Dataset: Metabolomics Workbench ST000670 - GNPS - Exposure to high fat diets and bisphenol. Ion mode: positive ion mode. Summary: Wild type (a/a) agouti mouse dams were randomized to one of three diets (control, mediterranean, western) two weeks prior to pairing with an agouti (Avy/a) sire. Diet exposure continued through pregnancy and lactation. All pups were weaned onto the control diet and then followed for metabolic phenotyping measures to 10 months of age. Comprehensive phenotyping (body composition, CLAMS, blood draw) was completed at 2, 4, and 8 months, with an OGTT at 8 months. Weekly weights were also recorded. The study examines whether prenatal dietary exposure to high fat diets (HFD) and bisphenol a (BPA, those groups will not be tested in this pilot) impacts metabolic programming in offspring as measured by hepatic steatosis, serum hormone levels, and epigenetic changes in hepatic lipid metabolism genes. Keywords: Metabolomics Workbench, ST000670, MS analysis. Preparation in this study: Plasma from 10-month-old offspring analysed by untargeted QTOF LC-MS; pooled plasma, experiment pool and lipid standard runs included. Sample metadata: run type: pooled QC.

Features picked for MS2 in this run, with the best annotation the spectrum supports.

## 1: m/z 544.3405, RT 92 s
# Top (above 50% of base peak)
544.3403 [C28H51NO7P+ precursor]
# High (15-50%)
184.0729 [C5H15NO4P+]
# Mid (4-15%)
459.2486 [C23H40O7P+ loss of C5H11N]	518.3201 [C26H49NO7P+ loss of C2H2]	526.3290 [C28H49NO6P+ loss of H2O]
# Low (below 4%)
104.1071 [C5H14NO+]	124.9993 [C2H6O4P+]	146.9810	313.2742 [C19H37O3+]	485.2623	542.6059
C28H51NO7P+; most likely C28H50NO7P as [M+H]+. No structure assigned. Likely class: Glycerophospholipids. Confidence 0.93.

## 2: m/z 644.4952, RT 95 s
# Top (above 50% of base peak)
644.4952 [C32H70NO11+ precursor]
# High (15-50%)
459.2800 [C20H43O11+ loss of C12H27N]
# Mid (4-15%)
133.0850 [C6H13O3+]	594.3046
# Low (below 4%)
89.0602 [C4H9O2+]	177.1118 [C8H17O4+]	221.1376 [C10H21O5+]	371.2266	415.2549 [C18H39O10+]	437.2022	449.1963	478.2588	534.2833	592.3347	627.4689 [C32H67O11+ loss of NH3]
C32H70NO11+; most likely C32H66O11 as [M+NH4]+. No structure assigned. Likely class: Organooxygen compounds. Confidence 0.93.
Structure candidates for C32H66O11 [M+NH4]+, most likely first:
- CCCCCCCCCCCCOCCOCCOCCOCCOCCOCCOCCOCCOCCOCCO (0.27)
- CCCCCCCCCCC(C)OCCOCCOCCOCCOCCOCCOCCOCCOCCOCCO (in silico) (0.04)
- other (0.69)

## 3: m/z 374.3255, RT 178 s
# Top (above 50% of base peak)
265.2515 [C18H33O+ loss of C3H11NO3]	339.2884 [C21H39O3+ loss of H2O + NH3]	357.2991 [C21H41O4+ loss of NH3]
# High (15-50%)
121.1008 [C9H13+]	135.1156 [C10H15+]	247.2423 [C18H31+ loss of C3H13NO4]	374.3257 [C21H44NO4+ precursor]
# Mid (4-15%)
55.0575	69.0717	81.0703 [C6H9+]	83.0866 [C6H11+]	95.0854 [C7H11+]	109.1019 [C8H13+]	123.1186	149.1322 [C11H17+]	163.1456	165.1627 [C12H21+]	177.1674	191.1803 [C14H23+ loss of C7H21NO4]	265.9451	283.2642 [C18H35O2+ loss of C3H9NO2]	369.3487
# Low (below 4%)
57.0712	67.0561	67.0626	79.0565	97.1025	107.0864	111.1194	137.1321	151.1473	181.1632	195.1715	199.1682	352.3005	369.3792
Composition C21H44NO4+; not identified further. Likely class: Glycerolipids. Confidence 1.00.

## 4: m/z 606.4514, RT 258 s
# Top (above 50% of base peak)
580.4343 [C30H63NO7P+ loss of C2H2]	606.4501 [C32H65NO7P+ precursor]
# High (15-50%)
184.0725 [C5H15NO4P+]
# Mid (4-15%)
562.4212 [C30H61NO6P+ loss of C2H4O]	588.4418 [C32H63NO6P+ loss of H2O]
# Low (below 4%)
104.1074	124.9994	334.2386	352.2531	430.3939
C32H65NO7P+; most likely C32H64NO7P as [M+H]+. No structure assigned. Likely class: Glycerophospholipids. Confidence 0.98.

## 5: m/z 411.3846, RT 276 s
# Top (above 50% of base peak)
109.1016 [C8H13+]	411.3831 [C26H51O3+ precursor]
# High (15-50%)
127.1105 [C8H15O+]
# Mid (4-15%)
57.0717	67.0554 [C5H7+]	74.0980	267.2681 [C18H35O+ loss of C8H16O2]	338.3431	393.3752 [C26H49O2+ loss of H2O]
# Low (below 4%)
55.0555	57.0866	65.0373	81.0703	84.0809	88.1123	95.0912	97.1035	123.1151	137.1312	149.0242	150.0247	281.1565	284.1582	285.2812	351.3172	376.3022	393.4024	394.2959
Composition C26H51O3+; not identified further. Likely class: Fatty Acyls. Confidence 1.00.

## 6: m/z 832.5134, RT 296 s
# Top (above 50% of base peak)
647.5037	832.5140 [C46H75NO10P+ precursor]
# Mid (4-15%)
184.0722	361.2738 [C23H37O3+]
# Low (below 4%)
203.1785	212.1178	212.1383	269.2264	374.2690	413.2666	414.2710	441.2981	442.3010	649.5154	772.5574	773.5022	814.5838
[M+H]+ of PS 40:8, C46H74NO10P (rule-based lipid annotation).

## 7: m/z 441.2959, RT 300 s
# Top (above 50% of base peak)
413.2670 [C24H38NaO4+ loss of C2H4]	441.2968 [C26H42NaO4+ precursor]
# High (15-50%)
149.0231 [C8H5O3+]	391.2841	436.3447
# Mid (4-15%)
167.0319 [C6H8NaO4+]	279.1539	279.1694	301.1378	436.3224
# Low (below 4%)
88.1117	121.0283	167.0453	275.1726	301.1476	413.2917	419.3036	419.3259	434.9556
Composition C26H42NaO4+; not identified further. This ion alone may not settle the call. Confidence 0.92.

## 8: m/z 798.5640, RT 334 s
# Top (above 50% of base peak)
780.5537 [C44H79NO8P+ loss of H2O]
# High (15-50%)
184.0732 [C5H15NO4P+]	798.5668 [C44H81NO9P+ precursor]
# Mid (4-15%)
391.2849 [C24H39O4+]
# Low (below 4%)
149.0238	721.4756	758.5724
C44H81NO9P+; most likely C44H80NO9P as [M+H]+. No structure assigned. Likely class: Glycerophospholipids. Confidence 0.91.

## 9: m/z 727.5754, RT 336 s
# Top (above 50% of base peak)
184.0726 [C5H15NO4P+]	711.5422 [C40H76N2O6P+ loss of CH4]	721.5828	727.5762 [C41H80N2O6P+ precursor]
# High (15-50%)
528.4750	652.4650
# Mid (4-15%)
616.1777
# Low (below 4%)
124.9999	185.0781	436.3342	488.4828	617.1844	668.4399	668.5081	709.3265	709.5690	711.5945	721.4675
C41H80N2O6P+; most likely C41H79N2O6P as [M+H]+. No structure assigned. Likely class: Sphingolipids. Confidence 0.94.

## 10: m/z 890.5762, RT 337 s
# Top (above 50% of base peak)
776.5206
# High (15-50%)
593.4569 [C32H66O7P+]	613.5192 [C40H69O4+]
# Mid (4-15%)
717.4472	774.5601 [C42H81NO9P+ loss of C4H4O4]	873.5541 [C46H82O13P+ loss of NH3]	890.5792 [C46H85NO13P+ precursor]
# Low (below 4%)
184.0740	327.2895	355.0717	371.1030	571.4759	727.5728	776.2325	830.4785
Composition C46H85NO13P+; not identified further. Likely class: Glycerophospholipids. Confidence 0.94.

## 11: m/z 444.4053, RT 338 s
# Top (above 50% of base peak)
203.1271 [C10H19O4+]	427.3793 [C26H51O4+ loss of NH3]
# High (15-50%)
121.1035	139.1111 [C9H15O+]	185.1185 [C10H17O3+]	315.2522 [C18H35O4+ loss of C8H19N]	444.4031 [C26H54NO4+ precursor]
# Mid (4-15%)
57.0797	71.0882	149.0960 [C10H13O+]	203.1474	297.2441	403.2678
# Low (below 4%)
166.0891
Composition C26H54NO4+; not identified further. Likely class: Fatty Acyls. Confidence 1.00.

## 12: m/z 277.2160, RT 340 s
# Top (above 50% of base peak)
235.1678 [C15H23O2+ loss of C3H6]
# High (15-50%)
179.1066 [C11H15O2+ loss of C7H14]	277.2161 [C18H29O2+ precursor]
# Mid (4-15%)
57.0717	57.0805	123.0461
# Low (below 4%)
107.0486	157.0448	175.0300	194.0947	235.1471
C18H29O2+; most likely C18H28O2 as [M+H]+. No structure assigned. Confidence 0.96.

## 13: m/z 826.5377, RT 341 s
# Top (above 50% of base peak)
826.5377 [C46H78NNaO8P+ precursor]
# High (15-50%)
754.5378
# Mid (4-15%)
184.0727	643.4694	767.4614 [C43H69NaO8P+ loss of C3H9N]	808.5829
# Low (below 4%)
621.4871	752.5201	823.9026
C46H78NNaO8P+; most likely C46H78NO8P as [M+Na]+. No structure assigned. Likely class: Glycerophospholipids. Confidence 0.92.

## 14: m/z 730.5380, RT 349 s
# Top (above 50% of base peak)
730.5393 [C40H77NO8P+ precursor]
# High (15-50%)
184.0732 [C5H15NO4P+]	717.5916
# Low (below 4%)
124.9995	699.5783	703.5762	728.2115
phosphatidylcholine; PC 32:2; C40H76NO8P; [M+H]+.

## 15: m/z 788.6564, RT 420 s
# Top (above 50% of base peak)
184.0730 [C5H15NO4P+]
# High (15-50%)
185.0757	186.0774
# Mid (4-15%)
786.0832
# Low (below 4%)
86.0970	124.9995
Lipid: PC O-37:1 (C45H90NO7P, [M+H]+). Only the total of carbons and double bonds is known.

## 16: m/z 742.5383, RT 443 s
# Top (above 50% of base peak)
742.5367 [C39H78NNaO8P+ precursor]
# High (15-50%)
582.5445 [C36H72NO4+ loss of C3H6NaO4P]	723.5655
# Mid (4-15%)
164.0077 [C2H8NNaO4P+]	337.2744	579.5349	580.5363	581.5399	599.5041	601.5159 [C37H70NaO4+ loss of C2H8NO4P]	617.5156	634.5424	699.4946 [C37H73NaO8P+ loss of C2H5N]
# Low (below 4%)
120.9647	184.0724	253.2477	337.2987	339.2942	429.2403	469.3602	515.4120	535.3356	722.5737	723.6422	725.5172
Composition C39H78NNaO8P+; not identified further. Likely class: Glycerophospholipids. Confidence 0.91.

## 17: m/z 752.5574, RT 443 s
# Top (above 50% of base peak)
752.5604 [C43H79NO7P+ precursor]
# High (15-50%)
361.2739 [C23H37O3+]	392.2927
# Mid (4-15%)
611.5405 [C41H71O3+ loss of C2H8NO4P]	742.5377
# Low (below 4%)
203.1781 [C15H23+]	269.2263	294.3150 [C20H40N+]	307.2995 [C21H39O+]	330.2790	369.3523	466.3297	484.2833 [C25H43NO6P+]	579.5347	582.5474	601.5175	699.4933	723.5583	734.5519 [C43H77NO6P+ loss of H2O]	742.6034	750.1465
Composition C43H79NO7P+; not identified further. Likely class: Glycerophospholipids. Confidence 0.99.

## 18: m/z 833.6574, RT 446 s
# Top (above 50% of base peak)
184.0732	833.6481 [C47H91N2NaO6P+ precursor]
# High (15-50%)
774.5768 [C44H82NNaO6P+ loss of C3H9N]	811.6115	811.6671
# Mid (4-15%)
650.5823
# Low (below 4%)
124.9993	146.9799	185.0764	606.5551	610.5873	627.5306	628.5358 [C35H76NNaO4P+]	650.5195	751.5328	752.5302	773.5059	774.5121	788.6154	789.6111	793.6569	810.5951	812.6105
Composition C47H91N2NaO6P+; not identified further. Likely class: Sphingolipids. Confidence 0.95.
